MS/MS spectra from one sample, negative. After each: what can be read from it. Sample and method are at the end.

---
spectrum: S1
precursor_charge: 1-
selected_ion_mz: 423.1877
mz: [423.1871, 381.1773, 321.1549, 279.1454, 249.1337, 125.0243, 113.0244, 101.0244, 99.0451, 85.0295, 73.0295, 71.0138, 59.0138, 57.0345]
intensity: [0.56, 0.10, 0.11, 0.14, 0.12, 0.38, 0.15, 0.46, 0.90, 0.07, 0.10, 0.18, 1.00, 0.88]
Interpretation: Peaks explained: 99.0451 C5H7O2-, 59.0138 C2H3O2-, 57.0345 C3H5O-. Ion formula C18H31O11-; adduct and structure open. Likely class: Saccharolipids. CE 27.5.

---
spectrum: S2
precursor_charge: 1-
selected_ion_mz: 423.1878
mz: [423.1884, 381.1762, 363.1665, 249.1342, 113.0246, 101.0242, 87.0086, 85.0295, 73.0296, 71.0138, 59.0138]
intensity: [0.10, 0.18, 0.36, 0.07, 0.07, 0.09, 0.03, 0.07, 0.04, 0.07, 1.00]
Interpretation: Peaks explained: 381.1762 C16H29O10-, 363.1665 C16H27O9-, 59.0138 C2H3O2-. Ion formula C18H31O11-; adduct and structure open. CE 27.5.

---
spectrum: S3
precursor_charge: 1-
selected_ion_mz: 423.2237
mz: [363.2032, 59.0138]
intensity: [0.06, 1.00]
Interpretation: Main product ions: 363.2032 C17H31O8-, 59.0138 C2H3O2-. Precursor ion composition C19H35O10-; no structure assigned. CE 27.5.

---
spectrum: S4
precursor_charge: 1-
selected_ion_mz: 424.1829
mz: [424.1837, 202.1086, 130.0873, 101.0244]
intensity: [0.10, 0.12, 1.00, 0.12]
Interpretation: Assigned ions: 202.1086 C9H16NO4-, 130.0873 C6H12NO2-. Best ion formula, uncertain: C17H30NO11-. CE 27.5.

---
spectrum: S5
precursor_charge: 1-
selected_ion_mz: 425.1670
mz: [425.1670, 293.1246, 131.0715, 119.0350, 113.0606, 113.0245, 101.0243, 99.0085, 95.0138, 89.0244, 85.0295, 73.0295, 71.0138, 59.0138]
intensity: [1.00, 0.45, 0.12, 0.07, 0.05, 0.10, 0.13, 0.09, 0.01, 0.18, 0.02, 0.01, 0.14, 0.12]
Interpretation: Peaks explained: 293.1246 C12H21O8-, 131.0715 C6H11O3-, 101.0243 C4H5O3-, 89.0244 C3H5O3-, 71.0138 C3H3O2-, 59.0138 C2H3O2-. Likely formula C17H30O12 ([M-H]-, ion C17H29O12-). Likely class: Fatty Acyls. CE 27.5.
Possible structures for C17H30O12 [M-H]- (probability): O=C(O)CCCCCOC1OC(CO)C(O)C(O)C1OC1OCC(O)(CO)C1O (in silico), p=7%; O=C(O)CCCCCOC1OC(COC2OCC(O)(CO)C2O)C(O)C(O)C1O (in silico), p=3%; not listed, p=90%

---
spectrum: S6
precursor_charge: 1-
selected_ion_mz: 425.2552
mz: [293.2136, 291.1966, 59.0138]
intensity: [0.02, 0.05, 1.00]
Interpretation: Peaks explained: 291.1966 C18H27O3-, 59.0138 C2H3O2-. Ion formula C23H37O7-; adduct and structure open. CE 27.5.

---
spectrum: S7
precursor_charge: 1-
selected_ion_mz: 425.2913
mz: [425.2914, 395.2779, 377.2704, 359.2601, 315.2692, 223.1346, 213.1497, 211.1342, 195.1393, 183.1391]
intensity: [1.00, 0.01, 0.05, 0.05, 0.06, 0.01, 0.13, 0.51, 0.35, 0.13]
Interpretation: Fragment formulas: 211.1342 C12H19O3-, 195.1393 C12H19O2-, 183.1391 C11H19O2-. Ion formula C24H41O6-; adduct and structure open. Likely class: Fatty Acyls. CE 27.5.

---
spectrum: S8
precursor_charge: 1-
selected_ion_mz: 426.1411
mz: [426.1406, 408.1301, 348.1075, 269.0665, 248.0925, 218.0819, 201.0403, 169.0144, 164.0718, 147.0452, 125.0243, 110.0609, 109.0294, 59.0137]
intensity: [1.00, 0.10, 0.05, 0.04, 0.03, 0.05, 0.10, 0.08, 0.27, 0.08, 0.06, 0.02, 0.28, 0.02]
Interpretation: Best ion formula, uncertain: C19H24NO10-. CE 27.5.

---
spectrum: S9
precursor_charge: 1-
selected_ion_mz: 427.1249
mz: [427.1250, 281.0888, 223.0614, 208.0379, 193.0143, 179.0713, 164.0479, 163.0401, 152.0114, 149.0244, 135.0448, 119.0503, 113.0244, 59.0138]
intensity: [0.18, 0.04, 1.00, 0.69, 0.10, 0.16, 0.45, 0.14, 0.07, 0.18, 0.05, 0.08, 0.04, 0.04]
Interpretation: Fragment formulas: 223.0614 C11H11O5-, 179.0713 C10H11O3-, 149.0244 C8H5O3-. Likely formula C19H24O11 ([M-H]-, ion C19H23O11-). CE 27.5.

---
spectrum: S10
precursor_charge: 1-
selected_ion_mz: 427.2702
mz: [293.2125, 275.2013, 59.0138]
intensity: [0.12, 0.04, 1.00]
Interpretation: Fragment formulas: 293.2125 C18H29O3-, 59.0138 C2H3O2-. Ion formula C23H39O7-; adduct and structure open. CE 27.5.

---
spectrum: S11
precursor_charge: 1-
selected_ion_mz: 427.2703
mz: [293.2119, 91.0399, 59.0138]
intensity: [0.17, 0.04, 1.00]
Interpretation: Main product ions: 293.2119 C18H29O3-, 91.0399 C3H7O3-, 59.0138 C2H3O2-. Ion formula C23H39O7-; adduct and structure open. CE 27.5.

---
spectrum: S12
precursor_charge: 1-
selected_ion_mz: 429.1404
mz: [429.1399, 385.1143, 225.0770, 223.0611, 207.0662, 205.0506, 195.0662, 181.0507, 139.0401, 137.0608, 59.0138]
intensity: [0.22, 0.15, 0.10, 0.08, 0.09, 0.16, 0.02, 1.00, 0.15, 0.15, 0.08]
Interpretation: Assigned ions: 205.0506 C11H9O4-, 181.0507 C9H9O4-. Likely formula C19H26O11 ([M-H]-, ion C19H25O11-). Likely class: Organooxygen compounds. CE 27.5.

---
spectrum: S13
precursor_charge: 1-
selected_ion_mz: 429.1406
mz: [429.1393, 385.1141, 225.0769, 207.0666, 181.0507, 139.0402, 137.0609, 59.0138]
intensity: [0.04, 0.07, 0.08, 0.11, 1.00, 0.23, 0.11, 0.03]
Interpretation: Peaks explained: 207.0666 C11H11O4-, 181.0507 C9H9O4-, 139.0402 C7H7O3-. Likely formula C19H26O11 ([M-H]-, ion C19H25O11-). Likely class: Organooxygen compounds. CE 27.5.

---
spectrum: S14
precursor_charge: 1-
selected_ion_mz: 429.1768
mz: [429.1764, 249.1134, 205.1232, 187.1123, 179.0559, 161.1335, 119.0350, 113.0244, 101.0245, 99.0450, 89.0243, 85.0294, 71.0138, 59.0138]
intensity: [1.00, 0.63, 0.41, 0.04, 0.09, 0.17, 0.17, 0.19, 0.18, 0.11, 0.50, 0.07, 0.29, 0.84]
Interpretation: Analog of 12:4+3O fatty acyl hexoside (O=C(O)CC1CCC(=O)C1CC=CCCOC1OC(CO)C(O)C(O)C1O); mass difference +42.0106, +C2H2O. Likely C20H30O10, observed as [M-H]-. Most simply an acetyl group added, position undetermined. The formula is firmer than the structure. CE 27.5.

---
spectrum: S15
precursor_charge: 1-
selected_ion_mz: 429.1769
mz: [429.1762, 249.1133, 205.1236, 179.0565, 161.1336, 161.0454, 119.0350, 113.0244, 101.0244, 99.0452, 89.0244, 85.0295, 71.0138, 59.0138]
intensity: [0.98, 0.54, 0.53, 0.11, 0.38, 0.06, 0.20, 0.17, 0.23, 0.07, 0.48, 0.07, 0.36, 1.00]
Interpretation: Main product ions: 249.1133 C14H17O4-, 205.1236 C13H17O2-, 89.0244 C3H5O3-, 59.0138 C2H3O2-. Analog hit: 12:4+3O fatty acyl hexoside | O=C(O)CC1CCC(=O)C1CC=CCCOC1OC(CO)C(O)C(O)C1O | [M-H]- | delta +42.0106 | +C2H2O. Ion C20H29O10-, neutral C20H30O10. Suggests an acetyl group added. The formula is firmer than the structure. CE 27.5.

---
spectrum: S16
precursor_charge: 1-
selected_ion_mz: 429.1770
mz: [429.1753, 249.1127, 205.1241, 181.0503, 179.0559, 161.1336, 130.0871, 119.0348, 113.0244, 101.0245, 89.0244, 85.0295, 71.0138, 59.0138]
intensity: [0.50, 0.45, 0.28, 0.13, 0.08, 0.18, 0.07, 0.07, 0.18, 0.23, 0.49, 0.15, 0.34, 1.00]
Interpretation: Assigned ions: 249.1127 C14H17O4-, 205.1241 C13H17O2-, 101.0245 C4H5O3-, 89.0244 C3H5O3-, 71.0138 C3H3O2-, 59.0138 C2H3O2-. Likely formula C20H30O10 ([M-H]-, ion C20H29O10-). CE 27.5.
Possible structures for C20H30O10 [M-H]- (probability): CC(C=CC(=O)O)=CC=CCC(OC1OC(CO)C(O)C(O)C1O)C(C)CC(=O)O, p=40%; not listed, p=60%

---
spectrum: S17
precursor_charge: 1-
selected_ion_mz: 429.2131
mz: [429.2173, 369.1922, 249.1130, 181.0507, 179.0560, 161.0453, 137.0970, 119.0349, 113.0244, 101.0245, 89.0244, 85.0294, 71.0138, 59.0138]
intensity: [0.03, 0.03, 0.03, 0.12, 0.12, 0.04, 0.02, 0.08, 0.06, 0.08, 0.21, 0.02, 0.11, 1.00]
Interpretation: Likely formula C21H34O9 ([M-H]-, ion C21H33O9-). CE 27.5.

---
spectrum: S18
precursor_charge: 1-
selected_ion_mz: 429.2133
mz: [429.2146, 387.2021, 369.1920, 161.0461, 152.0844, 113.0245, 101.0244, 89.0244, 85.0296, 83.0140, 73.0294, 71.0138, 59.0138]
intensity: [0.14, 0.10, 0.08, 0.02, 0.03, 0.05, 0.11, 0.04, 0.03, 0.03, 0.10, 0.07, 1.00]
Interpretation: Assigned ions: 387.2021 C19H31O8-, 101.0244 C4H5O3-, 73.0294 C3H5O2-, 59.0138 C2H3O2-. Likely formula C21H34O9 ([M-H]-, ion C21H33O9-). CE 27.5.

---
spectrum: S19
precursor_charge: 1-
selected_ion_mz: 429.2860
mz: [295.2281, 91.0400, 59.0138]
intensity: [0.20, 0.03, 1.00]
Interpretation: Main product ions: 295.2281 C18H31O3-, 59.0138 C2H3O2-. Best ion formula, uncertain: C23H41O7-. CE 27.5.

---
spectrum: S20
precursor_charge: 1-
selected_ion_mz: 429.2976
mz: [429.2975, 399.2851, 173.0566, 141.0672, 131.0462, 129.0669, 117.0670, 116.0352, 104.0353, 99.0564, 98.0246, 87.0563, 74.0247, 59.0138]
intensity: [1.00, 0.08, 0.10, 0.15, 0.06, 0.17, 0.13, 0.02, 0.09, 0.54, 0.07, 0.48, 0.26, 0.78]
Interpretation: Fragments: 99.0564 C4H7N2O-, 59.0138 C2H3O2-. Likely formula C22H42N2O6 ([M-H]-, ion C22H41N2O6-). Likely class: Carboxylic acids and derivatives. CE 27.5.
Possible structures for C22H42N2O6 [M-H]- (probability): N-3-hydroxy-13-methyl-hexadecanoyl glycyl-serine, CC(C)CCCCCCCCCCCC(O)CC(=O)NCC(=O)NC(CO)C(=O)O, p=24%; CCCCCCCCCCCCCCC(O)CC(=O)NCC(=O)NC(CO)C(=O)O (in silico), p=8%; not listed, p=68%

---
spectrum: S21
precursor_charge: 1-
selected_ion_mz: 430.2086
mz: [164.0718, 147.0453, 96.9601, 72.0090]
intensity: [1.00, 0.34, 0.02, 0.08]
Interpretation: Main product ions: 164.0718 C9H10NO2-, 147.0453 C9H7O2-. Level 4: C20H33NO9 | [M-H]-. CE 27.5.

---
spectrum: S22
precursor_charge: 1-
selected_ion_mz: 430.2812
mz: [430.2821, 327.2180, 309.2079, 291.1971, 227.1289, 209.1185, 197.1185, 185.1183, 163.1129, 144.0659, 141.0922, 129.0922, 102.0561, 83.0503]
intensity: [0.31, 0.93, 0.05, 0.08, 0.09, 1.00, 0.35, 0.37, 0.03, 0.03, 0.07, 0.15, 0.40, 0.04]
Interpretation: Level 4: C22H40NO7-. CE 27.5.

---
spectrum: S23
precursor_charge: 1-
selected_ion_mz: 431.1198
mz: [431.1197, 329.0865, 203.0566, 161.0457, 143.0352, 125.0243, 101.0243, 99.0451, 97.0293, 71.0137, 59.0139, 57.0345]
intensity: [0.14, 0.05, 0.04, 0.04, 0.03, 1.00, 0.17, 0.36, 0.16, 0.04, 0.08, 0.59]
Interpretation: Assigned ions: 125.0243 C6H5O3-, 99.0451 C5H7O2-, 57.0345 C3H5O-. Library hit: Licoagroside B; C18H24O12; [M-H]-; Cc1occc(=O)c1OC1OC(COC(=O)CC(C)(O)CC(=O)O)C(O)C(O)C1O. Stereochemistry is not determined. Belongs to Lipids and lipid-like molecules / Saccharolipids. CE 27.5.

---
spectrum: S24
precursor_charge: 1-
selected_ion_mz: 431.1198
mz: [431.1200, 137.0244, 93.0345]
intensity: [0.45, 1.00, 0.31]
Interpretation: Fragments: 137.0244 C7H5O3-, 93.0345 C6H5O-. Likely formula C18H24O12 ([M-H]-, ion C18H23O12-). CE 27.5.
Possible structures for C18H24O12 [M-H]- (probability): O=C(O)c1ccc(OC2OC(CO)C(O)C(O)C2OC2OCC(O)(CO)C2O)cc1 (in silico), p=15%; O=C(O)c1ccc(OC2OC(COC3OCC(O)(CO)C3O)C(O)C(O)C2O)cc1, p=6%; Apiosylglucosyl 4-hydroxybenzoate, O=C(OC1OC(COC2OCC(O)(CO)C2O)C(O)C(O)C1O)c1ccc(O)cc1, p=5%; O=C(OC1OC(CO)C(O)C(O)C1OC1OCC(O)(CO)C1O)c1ccc(O)cc1 (in silico), p=3%; not listed, p=71%

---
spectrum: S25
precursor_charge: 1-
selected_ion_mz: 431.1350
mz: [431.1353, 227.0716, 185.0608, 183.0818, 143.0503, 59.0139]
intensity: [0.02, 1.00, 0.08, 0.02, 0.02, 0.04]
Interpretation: Fragments: 227.0716 C14H11O3-, 185.0608 C12H9O2-. Likely formula C22H24O9 ([M-H]-, ion C22H23O9-). Likely class: Stilbenes. CE 27.5.

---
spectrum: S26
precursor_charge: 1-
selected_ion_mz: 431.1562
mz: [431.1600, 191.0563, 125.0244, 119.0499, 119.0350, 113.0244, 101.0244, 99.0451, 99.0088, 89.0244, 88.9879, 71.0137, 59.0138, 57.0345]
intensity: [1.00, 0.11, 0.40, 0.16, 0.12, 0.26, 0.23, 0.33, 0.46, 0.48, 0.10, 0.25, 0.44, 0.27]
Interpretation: Characteristic ions: 59.0138 acetate or sugar cross-ring ion. [M-H]- of C19H28O11. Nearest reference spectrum osmanthuside H, OCC1(O)COC(OCC2OC(OCCc3ccc(O)cc3)C(O)C(O)C2O)C1O; the fit is partial, so an isomer is as likely. The spectrum does not separate it from Darendoside A (OCC1OC(OCCc2ccc(O)cc2)C(OC2OCC(O)(CO)C2O)C(O)C1O). Belongs to Organic oxygen compounds / Organooxygen compounds. CE 27.5.

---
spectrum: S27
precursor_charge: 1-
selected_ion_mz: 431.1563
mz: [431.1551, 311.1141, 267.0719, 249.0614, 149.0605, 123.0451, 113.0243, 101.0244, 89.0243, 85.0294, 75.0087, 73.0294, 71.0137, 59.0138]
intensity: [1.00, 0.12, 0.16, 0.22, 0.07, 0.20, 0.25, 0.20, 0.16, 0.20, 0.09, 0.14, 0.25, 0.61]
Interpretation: Assigned ions: 249.0614 C9H13O8-, 123.0451 C7H7O2-, 113.0243 C5H5O3-, 85.0294 C4H5O2-, 71.0137 C3H3O2-, 59.0138 C2H3O2-. Ion formula C19H27O11-; adduct and structure open. CE 27.5.

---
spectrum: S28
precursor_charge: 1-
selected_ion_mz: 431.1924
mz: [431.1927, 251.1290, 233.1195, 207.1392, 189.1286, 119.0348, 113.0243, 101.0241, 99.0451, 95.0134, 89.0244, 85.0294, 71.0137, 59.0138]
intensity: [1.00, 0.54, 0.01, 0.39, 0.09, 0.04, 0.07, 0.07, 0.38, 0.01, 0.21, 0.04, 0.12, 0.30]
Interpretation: Assigned ions: 251.1290 C14H19O4-, 207.1392 C13H19O2-, 99.0451 C5H7O2-, 59.0138 C2H3O2-. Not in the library, but it fragments like 12:4+3O fatty acyl hexoside (O=C(O)CC1CCC(=O)C1CC=CCCOC1OC(CO)C(O)C(O)C1O) offset by +44.0262 = +C2H4O. Formula C20H32O10, [M-H]-. The link is tentative. CE 27.5.

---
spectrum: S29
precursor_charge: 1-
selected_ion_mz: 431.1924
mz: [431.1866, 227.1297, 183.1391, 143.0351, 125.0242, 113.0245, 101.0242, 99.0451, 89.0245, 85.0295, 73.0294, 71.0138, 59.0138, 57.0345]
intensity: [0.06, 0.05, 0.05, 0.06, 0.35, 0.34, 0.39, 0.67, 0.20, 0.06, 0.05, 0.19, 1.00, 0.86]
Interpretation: Main product ions: 101.0242 C4H5O3-, 99.0451 C5H7O2-, 59.0138 C2H3O2-, 57.0345 C3H5O-. Ion formula C20H31O10-; adduct and structure open. CE 27.5.

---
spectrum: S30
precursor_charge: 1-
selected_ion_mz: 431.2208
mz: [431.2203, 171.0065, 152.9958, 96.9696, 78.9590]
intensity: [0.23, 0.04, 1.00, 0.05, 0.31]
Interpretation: Assigned ions: 171.0065 C3H8O6P-, 152.9958 C3H6O5P-, 96.9696 H2O4P-, 78.9590 O3P-. Lipid LPA 18:3 (C21H37O7P, [M-H]-); chains and positions are not fixed. CE 27.5.

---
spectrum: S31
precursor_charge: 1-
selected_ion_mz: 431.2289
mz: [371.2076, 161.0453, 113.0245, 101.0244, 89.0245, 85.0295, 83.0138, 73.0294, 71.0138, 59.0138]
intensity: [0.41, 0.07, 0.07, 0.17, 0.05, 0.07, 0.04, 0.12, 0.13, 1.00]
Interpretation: Main product ions: 371.2076 C19H31O7-, 113.0245 C5H5O3-, 101.0244 C4H5O3-, 73.0294 C3H5O2-, 71.0138 C3H3O2-, 59.0138 C2H3O2-. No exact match. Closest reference: 3,5,5-Trimethyl-4-[3-(beta-D-glucopyranosyloxy)butyl]-2-cyclohexene-1-one, CC1=CC(=O)CC(C)(C)C1CCC(C)OC1OC(CO)C(O)C(O)C1O ([M+HCOO]- 417.2130), shifted by +14.0157 (+CH2). Formula C20H34O7, [M+HCOO]-. Probably one more CH2 (methylated form or homolog); the site is not known. CE 27.5.

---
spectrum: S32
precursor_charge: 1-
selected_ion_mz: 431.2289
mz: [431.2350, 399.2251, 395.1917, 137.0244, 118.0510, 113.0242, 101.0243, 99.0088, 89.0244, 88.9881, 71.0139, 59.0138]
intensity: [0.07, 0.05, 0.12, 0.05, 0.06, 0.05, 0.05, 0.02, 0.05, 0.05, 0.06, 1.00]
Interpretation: Fragments: 71.0139 C3H3O2-, 59.0138 C2H3O2-. Ion formula C21H35O9-; adduct and structure open. CE 27.5.

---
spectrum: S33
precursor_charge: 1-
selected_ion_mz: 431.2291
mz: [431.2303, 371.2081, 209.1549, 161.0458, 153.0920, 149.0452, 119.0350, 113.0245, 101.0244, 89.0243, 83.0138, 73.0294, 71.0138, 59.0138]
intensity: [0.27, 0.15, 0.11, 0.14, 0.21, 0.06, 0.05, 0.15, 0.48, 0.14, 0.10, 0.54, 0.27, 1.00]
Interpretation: Main product ions: 101.0244 C4H5O3-, 73.0294 C3H5O2-, 71.0138 C3H3O2-, 59.0138 C2H3O2-. Level 3: related to the [M+CH3COO]- ion of a known compound, CC(O)C=CC1C(C)C(OC2OC(CO)C(O)C(O)C2O)C(O)CC1(C)C, with -H2O (-18.0106 Da). That gives C21H35O9-. The formula is firmer than the structure. CE 27.5.

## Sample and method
Study organism: Astragalus membranaceus
Instrument: Q Exactive
Study: Reference metabolome of Astragalus membranaceus, several tissues, redundant spectra removed
